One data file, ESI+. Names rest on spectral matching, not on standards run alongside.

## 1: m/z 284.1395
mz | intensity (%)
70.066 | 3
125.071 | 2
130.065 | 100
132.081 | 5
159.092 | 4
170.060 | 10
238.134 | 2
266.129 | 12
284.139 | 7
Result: C16H17N3O2, seen as [M+H]+. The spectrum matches cyclo(L-Trp-L-Pro), O=C1NC(Cc2c[nH]c3ccccc23)C(=O)N2CCCC12 (MSI level 2). Elutes at 2.0 min.
Peak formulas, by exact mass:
284.139 precursor
170.060 C11H8NO+ loss of C5H10N2O
159.092 C10H11N2+ tryptophan immonium
132.081 C9H10N+ (piece *Cc1c[nH]c2ccccc12)
130.065 C9H8N+ indolylmethyl (quinolinium)
125.071 C6H9N2O+ loss of C10H9NO
70.066 C4H8N+ pyrrolinium (proline/pyrrolidine immonium)

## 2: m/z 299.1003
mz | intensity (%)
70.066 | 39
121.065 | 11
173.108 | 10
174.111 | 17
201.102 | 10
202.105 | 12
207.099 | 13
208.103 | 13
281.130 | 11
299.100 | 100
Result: The ion is C14H16N2NaO4+. This ion alone may not settle the call. Estimated probability 0.93. Elutes at 2.0 min.
Peak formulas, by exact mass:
299.100 precursor
201.102 C12H13N2O+ loss of C2H3NaO3
173.108 C11H13N2+ loss of C3H3NaO4
121.065 C8H9O+ loss of C6H7N2NaO3
70.066 C4H8N+

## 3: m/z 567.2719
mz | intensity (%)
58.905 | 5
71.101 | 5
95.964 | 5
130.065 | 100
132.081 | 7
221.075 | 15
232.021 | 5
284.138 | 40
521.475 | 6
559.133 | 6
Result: The ion is C32H35N6O4+. Likely class: Carboxylic acids and derivatives. Estimated probability 1.00. Elutes at 2.1 min.
Chance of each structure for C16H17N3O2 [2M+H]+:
0.30 cyclo(L-Trp-L-Pro), O=C1NC(Cc2c[nH]c3ccccc23)C(=O)N2CCCC12
0.70 other
Peak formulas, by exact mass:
284.138 C14H16N6O+•
132.081 C9H10N+
130.065 C9H8N+

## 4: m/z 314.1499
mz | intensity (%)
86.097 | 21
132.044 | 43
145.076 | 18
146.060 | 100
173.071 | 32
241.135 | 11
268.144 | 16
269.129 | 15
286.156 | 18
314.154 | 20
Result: The ion is C17H20N3O3+. Estimated probability 1.00. Elutes at 2.1 min.
Peak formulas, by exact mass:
286.156 C16H20N3O2+ loss of CO
269.129 C16H17N2O2+ loss of CH3NO
241.135 C15H17N2O+ loss of C2H3NO2
173.071 C10H9N2O+ loss of C7H11NO2
146.060 C9H8NO+ loss of C8H12N2O2
145.076 C9H9N2+ loss of C8H11NO3
132.044 C8H6NO+ loss of C9H14N2O2
86.097 C5H12N+

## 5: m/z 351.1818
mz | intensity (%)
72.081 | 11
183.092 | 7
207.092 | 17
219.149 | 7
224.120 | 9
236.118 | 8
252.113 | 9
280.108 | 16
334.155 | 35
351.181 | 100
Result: Ion formula probably C20H23N4O2+. Estimated probability 0.51. Elutes at 2.2 min.
Peak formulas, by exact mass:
351.181 precursor
334.155 C20H20N3O2+ loss of NH3
280.108 C16H14N3O2+ loss of C4H9N
252.113 C15H14N3O+ loss of C5H9NO
236.118 C15H14N3+ loss of C5H9NO2
219.149 C13H19N2O+ loss of C7H4N2O
207.092 C14H11N2+ loss of C6H12N2O2
183.092 C12H11N2+ loss of C8H12N2O2
72.081 C4H10N+

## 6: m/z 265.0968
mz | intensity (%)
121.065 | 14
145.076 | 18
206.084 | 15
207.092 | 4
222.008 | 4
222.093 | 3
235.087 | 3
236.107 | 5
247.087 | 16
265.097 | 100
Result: Ion formula probably C16H13N2O2+. Estimated probability 0.66. Elutes at 2.2 min.
Chance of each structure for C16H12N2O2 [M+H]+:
0.46 Perlolyrine, OCc1ccc(-c2nccc3c2[nH]c2ccccc23)o1
0.06 [2-(9H-pyrido[3,4-b]indol-1-yl)furan-3-yl]methanol, OCc1ccoc1-c1nccc2c1[nH]c1ccccc12
0.48 other
Peak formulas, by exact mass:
265.097 precursor
247.087 C16H11N2O+ loss of H2O
235.087 C15H11N2O+ loss of CH2O
222.093 C15H12NO+ loss of HNCO
207.092 C14H11N2+ loss of C2H2O2
206.084 C14H10N2+•
145.076 C9H9N2+ loss of C7H4O2
121.065 C8H9O+ loss of C8H4N2O

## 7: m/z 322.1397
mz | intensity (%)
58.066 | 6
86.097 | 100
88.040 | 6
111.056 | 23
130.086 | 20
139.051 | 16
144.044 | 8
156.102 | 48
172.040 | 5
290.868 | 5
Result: Level 4: C15H19N3O5 | [M+H]+. Elutes at 2.2 min.
Peak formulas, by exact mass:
172.040 C10H6NO2+ loss of C5H14N2O3
156.102 C8H14NO2+ loss of C7H6N2O3
144.044 C9H6NO+ loss of C6H14N2O4
139.051 C6H7N2O2+ loss of C9H13NO3
130.086 C6H12NO2+ loss of C9H8N2O3
111.056 C5H7N2O+
88.040 C3H6NO2+
86.097 C5H12N+
58.066 C3H8N+

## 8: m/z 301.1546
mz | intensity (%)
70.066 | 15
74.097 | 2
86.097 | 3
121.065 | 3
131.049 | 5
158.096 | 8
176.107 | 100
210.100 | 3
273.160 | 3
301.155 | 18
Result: Likely formula C17H20N2O3 ([M+H]+, ion C17H21N2O3+). Estimated probability 0.74. Elutes at 2.2 min.
Peak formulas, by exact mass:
301.155 precursor
176.107 C11H14NO+ loss of C6H7NO2
158.096 C11H12N+ loss of C6H9NO3
131.049 C9H7O+ loss of C8H14N2O2
70.066 C4H8N+

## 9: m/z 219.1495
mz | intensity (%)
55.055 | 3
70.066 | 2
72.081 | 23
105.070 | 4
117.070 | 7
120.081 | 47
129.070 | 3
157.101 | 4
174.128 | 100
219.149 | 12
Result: The ion is C13H19N2O+. Estimated probability 1.00. Elutes at 2.3 min.
Chance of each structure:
0.15 3-benzyl-6,6-dimethylpiperazin-2-one, CC1(C)CNC(Cc2ccccc2)C(=O)N1 as [M+H]+
0.04 2-[(2-hydroxy-2-phenylethyl)amino]-3-methylbutanamide, CC(C)C(NCC(O)c1ccccc1)C(N)=O as [M+H-H2O]+
0.81 other
Peak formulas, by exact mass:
219.149 precursor
174.128 C12H16N+ loss of CH3NO
157.101 C12H13+ loss of CH6N2O
120.081 C8H10N+ loss of C5H9NO
117.070 C9H9+ loss of C4H10N2O
105.070 C8H9+ loss of C5H10N2O
72.081 C4H10N+ loss of C9H9NO

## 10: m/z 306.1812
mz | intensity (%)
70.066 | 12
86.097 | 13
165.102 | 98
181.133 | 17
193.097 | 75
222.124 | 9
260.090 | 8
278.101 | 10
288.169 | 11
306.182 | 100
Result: Ion formula probably C16H24N3O3+. Estimated probability 0.77. Elutes at 2.3 min.
Peak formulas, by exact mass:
306.182 precursor
222.124 C11H16N3O2+ loss of C5H8O
193.097 C10H13N2O2+ loss of C6H11NO
181.133 C10H17N2O+ loss of C6H7NO2
165.102 C9H13N2O+ loss of C7H11NO2
86.097 C5H12N+
70.066 C4H8N+

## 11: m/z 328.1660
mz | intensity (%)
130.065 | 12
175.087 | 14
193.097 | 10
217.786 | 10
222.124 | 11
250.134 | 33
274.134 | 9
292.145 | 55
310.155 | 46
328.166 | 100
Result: Likely formula C18H21N3O3 ([M+H]+, ion C18H22N3O3+). Estimated probability 0.80. Elutes at 2.3 min.
Peak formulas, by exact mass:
328.166 precursor
310.155 C18H20N3O2+ loss of H2O
292.145 C18H18N3O+ loss of 2 H2O
274.134 C18H16N3+ loss of 3 H2O
250.134 C16H16N3+ loss of C2H6O3
222.124 C11H16N3O2+ loss of C7H6O
193.097 C10H13N2O2+ loss of C8H9NO
175.087 C10H11N2O+ loss of C8H11NO2
130.065 C9H8N+ loss of C9H14N2O3

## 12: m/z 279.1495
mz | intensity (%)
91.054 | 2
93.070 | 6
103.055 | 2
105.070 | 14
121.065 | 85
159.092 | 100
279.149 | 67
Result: Likely formula C18H18N2O ([M+H]+, ion C18H19N2O+). Estimated probability 0.76. Elutes at 2.4 min.
Chance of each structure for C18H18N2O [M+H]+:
0.28 4-[2-(quinolin-2-ylmethylamino)ethyl]phenol, Oc1ccc(CCNCc2ccc3ccccc3n2)cc1
0.21 4-[2-[(2-methylquinolin-4-yl)amino]ethyl]phenol, Cc1cc(NCCc2ccc(O)cc2)c2ccccc2n1
0.51 other
Peak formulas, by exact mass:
279.149 precursor
159.092 C10H11N2+ loss of C8H8O
121.065 C8H9O+ loss of C10H10N2
105.070 C8H9+ loss of C10H10N2O
93.070 C7H9+ loss of C11H10N2O

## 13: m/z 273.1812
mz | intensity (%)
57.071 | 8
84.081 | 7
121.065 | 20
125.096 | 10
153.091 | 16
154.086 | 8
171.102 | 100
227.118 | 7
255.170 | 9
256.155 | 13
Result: Ion formula probably C13H25N2O4+. Estimated probability 0.77. Elutes at 2.4 min.
Peak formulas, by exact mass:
256.155 C13H22NO4+ loss of NH3
255.170 C13H23N2O3+ loss of H2O
171.102 C9H15O3+ loss of C4H10N2O
154.086 C8H12NO2+ loss of C5H13NO2
153.091 C9H13O2+ loss of C4H12N2O2
125.096 C8H13O+ loss of C5H12N2O3
121.065 C8H9O+ loss of C5H16N2O3
84.081 C5H10N+ loss of C8H15NO4
57.071 C4H9+

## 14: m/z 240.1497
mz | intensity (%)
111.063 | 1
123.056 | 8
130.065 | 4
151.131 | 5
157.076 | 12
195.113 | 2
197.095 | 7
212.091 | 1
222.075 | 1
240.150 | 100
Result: The ion is C15H18N3+. Estimated probability 0.93. Elutes at 2.5 min.
Chance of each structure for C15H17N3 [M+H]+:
0.13 3-(2-butyl-1H-imidazol-5-yl)-1H-indole, CCCCc1ncc(-c2c[nH]c3ccccc23)[nH]1
0.87 other
Peak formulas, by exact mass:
240.150 precursor
197.095 C12H11N3+•
157.076 C10H9N2+ loss of C5H9N
130.065 C9H8N+ loss of C6H10N2

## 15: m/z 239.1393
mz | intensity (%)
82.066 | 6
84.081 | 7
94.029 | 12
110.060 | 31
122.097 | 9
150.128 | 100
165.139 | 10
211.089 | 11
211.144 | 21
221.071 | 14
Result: Ion formula probably C12H19N2O3+. Estimated probability 0.59. Elutes at 2.5 min.
Peak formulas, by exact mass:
211.144 C11H19N2O2+ loss of CO
165.139 C10H17N2+ loss of C2H2O3
150.128 C10H16N+ loss of C2H3NO3
122.097 C8H12N+ loss of C4H7NO3
110.060 C6H8NO+ loss of C6H11NO2
94.029 C5H4NO+ loss of C7H15NO2
84.081 C5H10N+ loss of C7H9NO3
82.066 C5H8N+ loss of C7H11NO3

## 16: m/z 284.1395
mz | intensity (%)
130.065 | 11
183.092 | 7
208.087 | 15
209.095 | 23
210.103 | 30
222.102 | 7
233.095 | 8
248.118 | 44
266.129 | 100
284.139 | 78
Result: Likely formula C16H17N3O2 ([M+H]+, ion C16H18N3O2+). Estimated probability 0.92. Elutes at 2.5 min.
Peak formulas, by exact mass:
284.139 precursor
266.129 C16H16N3O+ loss of H2O
248.118 C16H14N3+ loss of 2 H2O
222.102 C14H12N3+ loss of C2H6O2
210.103 C13H12N3+ loss of C3H6O2
209.095 C13H11N3+•
208.087 C13H10N3+ loss of C3H8O2
183.092 C12H11N2+ loss of C4H7NO2
130.065 C9H8N+ loss of C7H10N2O2

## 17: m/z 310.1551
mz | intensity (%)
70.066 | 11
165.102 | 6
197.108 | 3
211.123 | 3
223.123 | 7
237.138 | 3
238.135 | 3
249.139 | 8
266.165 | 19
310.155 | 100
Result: Likely formula C18H19N3O2 ([M+H]+, ion C18H20N3O2+). Estimated probability 0.91. Elutes at 2.6 min.
Peak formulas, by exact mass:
310.155 precursor
266.165 C17H20N3+ loss of CO2
249.139 C17H17N2+ loss of CH3NO2
238.135 C15H16N3+ loss of C3H4O2
237.138 C16H17N2+ loss of C2H3NO2
223.123 C15H15N2+ loss of C3H5NO2
211.123 C14H15N2+ loss of C4H5NO2
197.108 C13H13N2+ loss of C5H7NO2
165.102 C9H13N2O+ loss of C9H7NO
70.066 C4H8N+

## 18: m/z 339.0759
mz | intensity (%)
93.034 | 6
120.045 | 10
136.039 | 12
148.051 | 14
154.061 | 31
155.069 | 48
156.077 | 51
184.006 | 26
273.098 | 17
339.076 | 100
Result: Likely formula C13H14N4O5S ([M+H]+, ion C13H15N4O5S+). Estimated probability 1.00. Elutes at 2.6 min.
Chance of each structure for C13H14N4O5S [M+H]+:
0.49 COc1cc(NS(=O)(=O)c2ccc(NC=O)cc2)nc(OC)n1
0.06 COc1cc(OC)nc(NS(=O)(=O)c2ccc(NC=O)cc2)n1 (in silico)
0.45 other
Peak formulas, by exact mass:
339.076 precursor
273.098 C13H13N4O3+ loss of H2O2S
184.006 C7H6NO3S+ loss of C6H9N3O2
156.077 C6H10N3O2+ loss of C7H5NO3S
155.069 C6H9N3O2+•
154.061 C6H8N3O2+ loss of C7H7NO3S
148.051 C7H6N3O+ loss of C6H9NO4S
136.039 C7H6NO2+
120.045 C7H6NO+
93.034 C6H5O+

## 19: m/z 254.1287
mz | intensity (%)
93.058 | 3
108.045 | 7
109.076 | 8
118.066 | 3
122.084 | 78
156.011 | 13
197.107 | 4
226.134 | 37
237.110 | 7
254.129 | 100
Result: Ion formula probably C15H16N3O+. Estimated probability 0.50. Elutes at 2.6 min.
Peak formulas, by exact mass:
254.129 precursor
226.134 C14H16N3+ loss of CO
197.107 C13H13N2+ loss of C2H3NO
122.084 C7H10N2+•
109.076 C6H9N2+ loss of C9H7NO
108.045 C6H6NO+ loss of C9H10N2

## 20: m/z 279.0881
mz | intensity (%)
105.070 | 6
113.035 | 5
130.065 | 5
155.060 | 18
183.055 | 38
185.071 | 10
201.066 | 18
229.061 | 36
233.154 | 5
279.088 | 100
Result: Likely formula C15H10N4O2 ([M+H]+, ion C15H11N4O2+). Estimated probability 0.98. Elutes at 2.6 min.
Chance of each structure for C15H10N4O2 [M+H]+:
0.16 O=C(c1cnc[nH]1)c1nccc2c1[nH]c1ccc(O)cc12 (in silico)
0.03 O=C(c1cnc[nH]1)c1nc(O)cc2c1[nH]c1ccccc12 (in silico)
0.81 other
Peak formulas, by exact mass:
279.088 precursor
201.066 C11H9N2O2+ loss of C4H2N2
185.071 C11H9N2O+ loss of C4H2N2O
183.055 C11H7N2O+ loss of C4H4N2O
155.060 C10H7N2+ loss of C5H4N2O2
130.065 C9H8N+ loss of C6H3N3O2
113.035 C4H5N2O2+ loss of C11H6N2

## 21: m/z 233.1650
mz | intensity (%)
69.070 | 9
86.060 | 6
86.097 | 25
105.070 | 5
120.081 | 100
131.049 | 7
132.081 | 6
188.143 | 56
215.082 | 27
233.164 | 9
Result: The ion is C14H21N2O+. Estimated probability 0.99. Elutes at 2.6 min.
Peak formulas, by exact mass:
233.164 precursor
188.143 C13H18N+ loss of CH3NO
132.081 C9H10N+ loss of C5H11NO
131.049 C9H7O+ loss of C5H14N2
120.081 C8H10N+ loss of C6H11NO
105.070 C8H9+ loss of C6H12N2O
86.097 C5H12N+ loss of C9H9NO
86.060 C4H8NO+ loss of C10H13N
69.070 C5H9+ loss of C9H12N2O

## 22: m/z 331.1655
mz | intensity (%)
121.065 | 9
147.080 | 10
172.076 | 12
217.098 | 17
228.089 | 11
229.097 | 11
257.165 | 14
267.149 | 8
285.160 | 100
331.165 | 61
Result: The ion is C18H23N2O4+. Estimated probability 1.00. Elutes at 2.7 min.
Peak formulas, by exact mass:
331.165 precursor
285.160 C17H21N2O2+ loss of CH2O2
267.149 C17H19N2O+ loss of CH2O2 + H2O
257.165 C16H21N2O+ loss of C2H2O3
229.097 C13H13N2O2+ loss of C5H10O2
228.089 C13H12N2O2+•
217.098 C12H13N2O2+ loss of C6H10O2
172.076 C11H10NO+ loss of C7H13NO3
147.080 C10H11O+ loss of C8H12N2O3
121.065 C8H9O+

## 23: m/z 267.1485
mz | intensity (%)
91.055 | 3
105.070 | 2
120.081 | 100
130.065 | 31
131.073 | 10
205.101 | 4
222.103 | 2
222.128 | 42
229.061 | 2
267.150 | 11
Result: The ion is C17H19N2O+. Estimated probability 0.99. Elutes at 2.8 min.
Peak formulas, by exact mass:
267.150 precursor
222.128 C16H16N+ loss of CH3NO
205.101 C16H13+ loss of CH6N2O
131.073 C9H9N+•
130.065 C9H8N+ loss of C8H11NO
120.081 C8H10N+ loss of C9H9NO

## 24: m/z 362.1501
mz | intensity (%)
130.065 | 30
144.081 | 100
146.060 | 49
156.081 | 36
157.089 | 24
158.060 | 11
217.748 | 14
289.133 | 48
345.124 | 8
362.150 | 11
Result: Likely formula C21H19N3O3 ([M+H]+, ion C21H20N3O3+). Estimated probability 0.98. Elutes at 2.8 min.
Chance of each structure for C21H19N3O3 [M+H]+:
0.12 Indole-3-acetyl-L-tryptophan, O=C(Cc1c[nH]c2ccccc12)NC(Cc1c[nH]c2ccccc12)C(=O)O
0.08 O=C(O)C1Cc2c([nH]c3ccccc23)C(Cc2c[nH]c3ccc(O)cc23)N1 (in silico)
0.03 O=C(O)C1Cc2c([nH]c3ccccc23)C(Cc2c(O)[nH]c3ccccc23)N1 (in silico)
0.77 other
Peak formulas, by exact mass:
362.150 precursor
345.124 C21H17N2O3+ loss of NH3
158.060 C10H8NO+
157.089 C11H11N+•
156.081 C11H10N+
146.060 C9H8NO+
144.081 C10H10N+
130.065 C9H8N+

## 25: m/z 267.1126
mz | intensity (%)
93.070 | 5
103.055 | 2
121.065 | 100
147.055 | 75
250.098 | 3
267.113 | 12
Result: Ion formula probably C16H15N2O2+. Estimated probability 0.89. Elutes at 2.8 min.
Peak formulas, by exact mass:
267.113 precursor
147.055 C8H7N2O+ loss of C8H8O
121.065 C8H9O+ loss of C8H6N2O
93.070 C7H9+ loss of C9H6N2O2

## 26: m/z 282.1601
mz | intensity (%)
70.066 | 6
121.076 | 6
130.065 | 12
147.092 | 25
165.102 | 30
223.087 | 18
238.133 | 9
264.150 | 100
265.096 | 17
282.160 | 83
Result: Likely formula C17H19N3O ([M+H]+, ion C17H20N3O+). Estimated probability 0.87. Elutes at 2.9 min.
Peak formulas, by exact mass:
282.160 precursor
264.150 C17H18N3+ loss of H2O
223.087 C14H11N2O+ loss of C3H9N
165.102 C9H13N2O+ loss of C8H7N
147.092 C9H11N2+ loss of C8H9NO
130.065 C9H8N+ loss of C8H12N2O
121.076 C7H9N2+ loss of C10H11NO
70.066 C4H8N+

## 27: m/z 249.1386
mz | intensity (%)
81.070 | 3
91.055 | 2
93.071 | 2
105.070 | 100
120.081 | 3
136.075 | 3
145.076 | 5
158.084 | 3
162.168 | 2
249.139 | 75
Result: Ion formula probably C17H17N2+. Estimated probability 0.78. Elutes at 2.9 min.
Peak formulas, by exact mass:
249.139 precursor
145.076 C9H9N2+ loss of C8H8
105.070 C8H9+ loss of C9H8N2

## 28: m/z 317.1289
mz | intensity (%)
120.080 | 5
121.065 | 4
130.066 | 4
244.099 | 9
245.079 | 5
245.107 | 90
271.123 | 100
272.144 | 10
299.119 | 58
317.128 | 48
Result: The ion is C20H17N2O2+. Estimated probability 0.99. Elutes at 2.9 min.
Peak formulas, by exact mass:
317.128 precursor
299.119 C20H15N2O+ loss of H2O
271.123 C19H15N2+ loss of CH2O2
245.107 C17H13N2+ loss of C3H4O2
120.080 C8H10N+ loss of C12H7NO2

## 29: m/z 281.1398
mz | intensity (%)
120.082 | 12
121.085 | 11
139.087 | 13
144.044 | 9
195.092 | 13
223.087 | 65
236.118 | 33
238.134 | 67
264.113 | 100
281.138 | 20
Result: Likely formula C16H16N4O ([M+H]+, ion C16H17N4O+). Estimated probability 0.86. Elutes at 3.0 min.
Peak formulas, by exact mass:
281.138 precursor
264.113 C16H14N3O+ loss of NH3
238.134 C15H16N3+ loss of HNCO
236.118 C15H14N3+ loss of CH3NO
223.087 C14H11N2O+ loss of C2H6N2
195.092 C13H11N2+ loss of C3H6N2O
144.044 C9H6NO+ loss of C7H11N3
139.087 C7H11N2O+ loss of C9H6N2
120.082 C8H10N+ loss of C8H7N3O

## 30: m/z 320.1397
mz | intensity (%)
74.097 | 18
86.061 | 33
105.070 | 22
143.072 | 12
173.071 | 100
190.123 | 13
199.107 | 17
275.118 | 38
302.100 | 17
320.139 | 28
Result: The ion is C19H18N3O2+. Estimated probability 0.94. Elutes at 3.0 min.
Peak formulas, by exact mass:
320.139 precursor
275.118 C18H15N2O+ loss of CH3NO
173.071 C10H9N2O+ loss of C9H9NO
143.072 C10H9N+•
105.070 C8H9+
86.061 C4H8NO+

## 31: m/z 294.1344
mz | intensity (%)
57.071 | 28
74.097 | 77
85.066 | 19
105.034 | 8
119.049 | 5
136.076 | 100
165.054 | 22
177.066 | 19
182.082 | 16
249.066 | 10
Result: Likely formula C15H19NO5 ([M+H]+, ion C15H20NO5+). Estimated probability 0.98. Elutes at 3.0 min.
Peak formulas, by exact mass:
182.082 C9H12NO3+ loss of C6H8O2
165.054 C9H9O3+ loss of C6H11NO2
136.076 C8H10NO+ loss of C7H10O4
119.049 C8H7O+ loss of C7H13NO4
105.034 C7H5O+ loss of C8H15NO4
85.066 C5H9O+
74.097 C4H12N+
57.071 C4H9+

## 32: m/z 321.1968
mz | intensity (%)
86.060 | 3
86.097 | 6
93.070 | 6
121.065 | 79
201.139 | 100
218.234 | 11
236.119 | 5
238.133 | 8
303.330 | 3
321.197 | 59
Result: The ion is C21H25N2O+. Estimated probability 0.99. Elutes at 3.0 min.
Peak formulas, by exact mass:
321.197 precursor
201.139 C13H17N2+ loss of C8H8O
121.065 C8H9O+
93.070 C7H9+
86.097 C5H12N+

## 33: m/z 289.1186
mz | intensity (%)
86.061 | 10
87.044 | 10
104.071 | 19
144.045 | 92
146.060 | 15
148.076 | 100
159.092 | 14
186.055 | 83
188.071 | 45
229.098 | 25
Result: Likely formula C15H16N2O4 ([M+H]+, ion C15H17N2O4+). Estimated probability 0.98. Elutes at 3.1 min.
Peak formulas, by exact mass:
229.098 C13H13N2O2+ loss of C2H4O2
188.071 C11H10NO2+ loss of C4H7NO2
186.055 C11H8NO2+ loss of C4H9NO2
159.092 C10H11N2+ loss of C5H6O4
148.076 C9H10NO+ loss of C6H7NO3
146.060 C9H8NO+ loss of C6H9NO3
144.045 C9H6NO+ loss of C6H11NO3
104.071 C4H10NO2+ loss of C11H7NO2
87.044 C4H7O2+
86.061 C4H8NO+

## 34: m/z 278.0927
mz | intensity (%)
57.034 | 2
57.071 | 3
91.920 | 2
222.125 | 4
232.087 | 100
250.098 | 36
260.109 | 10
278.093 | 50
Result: The ion is C16H12N3O2+. Estimated probability 0.98. Elutes at 3.3 min.
Chance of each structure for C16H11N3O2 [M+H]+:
0.18 2-indolo[3,2-b]quinoxalin-6-ylacetic acid, O=C(O)Cn1c2ccccc2c2nc3ccccc3nc21
0.11 2,6-dipyridin-2-ylpyridine-4-carboxylic acid, O=C(O)c1cc(-c2ccccn2)nc(-c2ccccn2)c1
0.03 Indirubin-3'-monoxime, O=Nc1c(-c2c(O)[nH]c3ccccc23)[nH]c2ccccc12
0.68 other
Peak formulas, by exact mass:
278.093 precursor
250.098 C15H12N3O+ loss of CO
232.087 C15H10N3+ loss of CH2O2

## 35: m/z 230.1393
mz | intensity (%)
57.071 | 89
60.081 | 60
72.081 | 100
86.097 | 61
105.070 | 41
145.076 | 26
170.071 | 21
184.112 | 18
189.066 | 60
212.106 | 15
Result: Likely formula C11H19NO4 ([M+H]+, ion C11H20NO4+). Likely class: Carboxylic acids and derivatives. Estimated probability 0.99. Elutes at 3.3 min.
Chance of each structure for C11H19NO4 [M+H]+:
0.13 CCC(C)C(=O)C(=O)NC(C(=O)O)C(C)C (in silico)
0.06 3-methyl-2-[(4-methyl-2-oxopentanoyl)amino]butanoic acid, CC(C)CC(=O)C(=O)NC(C(=O)O)C(C)C (in silico)
0.81 other
Peak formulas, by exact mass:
212.106 C11H16O4+•
105.070 C8H9+ loss of C3H11NO4
86.097 C5H12N+ loss of C6H8O4
72.081 C4H10N+ loss of C7H10O4
60.081 C3H10N+ loss of C8H10O4
57.071 C4H9+ loss of C7H11NO4

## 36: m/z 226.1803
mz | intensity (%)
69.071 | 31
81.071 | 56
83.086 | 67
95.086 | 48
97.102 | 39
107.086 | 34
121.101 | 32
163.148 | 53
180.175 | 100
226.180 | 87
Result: The ion is C13H24NO2+. Estimated probability 1.00. Elutes at 3.4 min.
Chance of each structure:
0.09 13-amino-13-oxotridecanoic acid, NC(=O)CCCCCCCCCCCC(=O)O as [M+H-H2O]+ (in silico)
0.03 azacyclotetradecane-2,14-dione, O=C1CCCCCCCCCCCC(=O)N1 as [M+H]+
0.03 12-(methylamino)-12-oxododecanoic acid, CNC(=O)CCCCCCCCCCC(=O)O as [M+H-H2O]+
0.85 other
Peak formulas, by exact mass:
226.180 precursor
180.175 C12H22N+ loss of CH2O2
163.148 C12H19+ loss of CH5NO2
121.101 C9H13+ loss of C4H11NO2
107.086 C8H11+ loss of C5H13NO2
97.102 C7H13+ loss of C6H11NO2
95.086 C7H11+ loss of C6H13NO2
83.086 C6H11+ loss of C7H13NO2
81.071 C6H9+ loss of C7H15NO2
69.071 C5H9+ loss of C8H15NO2

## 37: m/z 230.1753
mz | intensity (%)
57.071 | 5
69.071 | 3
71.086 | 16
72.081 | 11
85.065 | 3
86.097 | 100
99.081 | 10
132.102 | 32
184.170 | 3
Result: Likely formula C12H23NO3 ([M+H]+, ion C12H24NO3+). Likely class: Carboxylic acids and derivatives. Estimated probability 0.95. Elutes at 3.4 min.
Peak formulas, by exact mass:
132.102 C6H14NO2+ loss of C6H10O
99.081 C6H11O+ loss of C6H13NO2
86.097 C5H12N+ loss of C7H12O3
72.081 C4H10N+ loss of C8H14O3
71.086 C5H11+ loss of C7H13NO3
57.071 C4H9+ loss of C8H15NO3

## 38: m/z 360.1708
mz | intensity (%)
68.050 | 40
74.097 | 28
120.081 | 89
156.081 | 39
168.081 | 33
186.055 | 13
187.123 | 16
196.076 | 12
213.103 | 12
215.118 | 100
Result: Likely formula C22H21N3O2 ([M+H]+, ion C22H22N3O2+). Estimated probability 0.96. Elutes at 3.5 min.
Peak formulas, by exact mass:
215.118 C13H15N2O+ loss of C9H7NO
213.103 C13H13N2O+ loss of C9H9NO
196.076 C13H10NO+ loss of C9H12N2O
187.123 C12H15N2+ loss of C10H7NO2
186.055 C11H8NO2+ loss of C11H14N2
168.081 C12H10N+ loss of C10H12N2O2
156.081 C11H10N+
120.081 C8H10N+
74.097 C4H12N+
68.050 C4H6N+

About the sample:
Source: Bacillus subtilis
Sample metadata: treatment: sulfadimethoxine
Study: ChemProp2-Xenobiotic Metabolism
Repository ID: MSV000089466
